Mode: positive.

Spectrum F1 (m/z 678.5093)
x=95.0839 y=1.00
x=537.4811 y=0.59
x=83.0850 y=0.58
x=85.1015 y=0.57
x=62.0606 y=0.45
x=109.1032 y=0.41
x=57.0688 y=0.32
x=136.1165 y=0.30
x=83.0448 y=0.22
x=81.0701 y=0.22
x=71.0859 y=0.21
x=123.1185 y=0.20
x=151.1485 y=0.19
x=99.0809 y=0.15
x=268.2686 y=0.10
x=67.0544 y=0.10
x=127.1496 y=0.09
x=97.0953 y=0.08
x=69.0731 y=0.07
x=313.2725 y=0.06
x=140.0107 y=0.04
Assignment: PE 31:0, C36H72NO8P, [M+H]+; phosphatidylethanolamine by its class-specific fragments. tR 26.9 min.
Fragment ions: 57.0688: C4H9+; 62.0606: C2H8NO+; 67.0544: C5H7+; 71.0859: C5H11+; 81.0701: C6H9+; 83.0850: C6H11+; 85.1015: C6H13+; 95.0839: C7H11+; 99.0809: C6H11O+; 123.1185: C9H15+; 127.1496: C9H19+; 151.1485: C11H19+; 313.2725: C19H37O3+

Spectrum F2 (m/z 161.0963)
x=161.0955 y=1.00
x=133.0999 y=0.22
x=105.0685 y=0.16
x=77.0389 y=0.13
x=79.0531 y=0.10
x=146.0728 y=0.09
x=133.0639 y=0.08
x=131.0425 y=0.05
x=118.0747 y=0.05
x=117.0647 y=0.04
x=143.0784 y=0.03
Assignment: The ion is C11H13O+. tR 27.0 min.
Fragment ions: 77.0389: C6H5+ (loss of C5H8O); 79.0531: C6H7+ (loss of C5H6O); 105.0685: C8H9+ (loss of C3H4O); 133.0639: C9H9O+ (loss of C2H4); 133.0999: C10H13+ (loss of CO); 161.0955: precursor

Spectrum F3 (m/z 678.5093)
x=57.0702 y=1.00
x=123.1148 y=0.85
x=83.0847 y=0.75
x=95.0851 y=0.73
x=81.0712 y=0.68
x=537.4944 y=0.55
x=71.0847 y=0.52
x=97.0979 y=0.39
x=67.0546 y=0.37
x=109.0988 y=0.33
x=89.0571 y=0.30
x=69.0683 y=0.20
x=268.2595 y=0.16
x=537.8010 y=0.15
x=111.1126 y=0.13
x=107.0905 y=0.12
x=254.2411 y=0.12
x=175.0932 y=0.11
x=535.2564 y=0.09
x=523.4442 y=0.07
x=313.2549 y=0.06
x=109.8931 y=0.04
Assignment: Level 3: PE 31:0 | C36H72NO8P | [M+H]+. tR 27.1 min.
Fragment ions: 57.0702: C4H9+; 67.0546: C5H7+; 69.0683: C5H9+; 71.0847: C5H11+; 81.0712: C6H9+; 83.0847: C6H11+; 95.0851: C7H11+; 123.1148: C9H15+; 313.2549: C22H33O+; 523.4442: C29H64O5P+

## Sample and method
Organism or sample type: Nocardia sp.
Mass spectrometer: 6530A Q-TOF LC/MS
Study design: Extracts of environmental Streptomyces and Nocardia actinobacterial isolates from Mexico were profiled by LC-MS/MS for natural products discovery. The design is a survey of isolates without treatment groups.
Run details: latitude and longitude as deposited: 26.59 N, 102.03 W; strain: CC227C
Study: Mexican Actinobacterial Isolates
Keywords: Streptomyces, Nocardia, Natural products
